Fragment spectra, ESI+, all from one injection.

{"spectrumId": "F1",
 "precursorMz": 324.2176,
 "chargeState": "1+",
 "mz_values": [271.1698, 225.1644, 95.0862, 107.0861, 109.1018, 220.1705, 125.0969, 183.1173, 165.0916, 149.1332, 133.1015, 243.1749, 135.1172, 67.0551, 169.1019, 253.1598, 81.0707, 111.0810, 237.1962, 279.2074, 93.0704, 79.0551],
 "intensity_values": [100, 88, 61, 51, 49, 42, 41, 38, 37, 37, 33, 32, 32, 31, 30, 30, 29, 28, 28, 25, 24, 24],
 "annotation": ["C18H23O2+ (loss of 2 H2O + NH3)", "C17H21+ (loss of CH9NO4)", "C7H11+", "C8H11+", "C8H13+", "C14H22NO+ (loss of C4H8O3)", "C8H13O+ (loss of C10H17NO3)", "", "C10H13O2+ (loss of C8H17NO2)", "C11H17+ (loss of C7H13NO4)", "C10H13+ (loss of C8H17NO4)", "C17H23O+ (loss of CH7NO3)", "C10H15+ (loss of C8H15NO4)", "C5H7+", "C13H13+ (loss of C5H17NO4)", "C18H21O+ (loss of H9NO3)", "C6H9+", "C7H11O+", "", "", "C7H9+", "C6H7+"]}
Annotation: The ion is C18H30NO4+. Observed at 16.2 min.

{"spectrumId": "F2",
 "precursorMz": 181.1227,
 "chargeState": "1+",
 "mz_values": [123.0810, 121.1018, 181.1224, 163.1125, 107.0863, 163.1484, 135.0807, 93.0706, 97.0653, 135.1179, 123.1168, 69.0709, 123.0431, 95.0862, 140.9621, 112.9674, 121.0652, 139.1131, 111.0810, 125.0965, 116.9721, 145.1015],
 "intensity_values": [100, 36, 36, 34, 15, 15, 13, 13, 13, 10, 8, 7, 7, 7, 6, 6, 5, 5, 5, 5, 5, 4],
 "annotation": ["C8H11O+ (loss of C3H6O)", "C9H13+ (loss of C2H4O2)", "precursor", "C11H15O+ (loss of H2O)", "C8H11+ (loss of C3H6O2)", "", "C9H11O+ (loss of C2H6O)", "C7H9+ (loss of C4H8O2)", "C6H9O+ (loss of C5H8O)", "C10H15+ (loss of CH2O2)", "C9H15+ (loss of C2H2O2)", "C5H9+ (loss of C6H8O2)", "", "C7H11+ (loss of C4H6O2)", "", "", "C8H9O+ (loss of C3H8O)", "C9H15O+ (loss of C2H2O)", "C7H11O+ (loss of C4H6O)", "C8H13O+ (loss of C3H4O)", "", "C11H13+ (loss of 2 H2O)"]}
Annotation: The ion is C11H17O2+. Observed at 16.2 min.

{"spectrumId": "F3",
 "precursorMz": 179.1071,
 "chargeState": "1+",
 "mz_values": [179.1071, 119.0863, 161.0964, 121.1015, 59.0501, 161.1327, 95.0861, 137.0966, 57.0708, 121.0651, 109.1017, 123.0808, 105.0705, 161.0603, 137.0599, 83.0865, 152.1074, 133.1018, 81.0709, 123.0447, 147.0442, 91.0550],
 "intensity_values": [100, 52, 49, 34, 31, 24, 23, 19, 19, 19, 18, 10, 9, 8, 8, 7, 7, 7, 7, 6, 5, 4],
 "annotation": ["precursor", "C9H11+ (loss of C2H4O2)", "C11H13O+ (loss of H2O)", "C9H13+ (loss of C2H2O2)", "C3H7O+ (loss of C8H8O)", "", "C7H11+ (loss of C4H4O2)", "C9H13O+ (loss of C2H2O)", "C4H9+ (loss of C7H6O2)", "C8H9O+ (loss of C3H6O)", "C8H13+ (loss of C3H2O2)", "C8H11O+ (loss of C3H4O)", "C8H9+ (loss of C3H6O2)", "", "C8H9O2+ (loss of C3H6)", "C6H11+ (loss of C5H4O2)", "", "C10H13+ (loss of CH2O2)", "C6H9+ (loss of C5H6O2)", "C7H7O2+ (loss of C4H8)", "", "C7H7+ (loss of C4H8O2)"]}
Annotation: The ion is C11H15O2+. Possibly formed in the source. Observed at 16.2 min.

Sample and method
Organism: Mus musculus
Acquired on: Q-Exactive
Preparation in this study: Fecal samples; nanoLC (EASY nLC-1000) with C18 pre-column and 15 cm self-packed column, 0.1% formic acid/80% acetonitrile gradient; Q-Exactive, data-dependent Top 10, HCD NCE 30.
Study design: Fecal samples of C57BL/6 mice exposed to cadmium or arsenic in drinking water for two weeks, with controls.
Run details: time: 2 weeks exposure; material: feces; strain: C57BL/6; medium: drinking water; method: nanoLC Q-Exactive positive DDA
Title: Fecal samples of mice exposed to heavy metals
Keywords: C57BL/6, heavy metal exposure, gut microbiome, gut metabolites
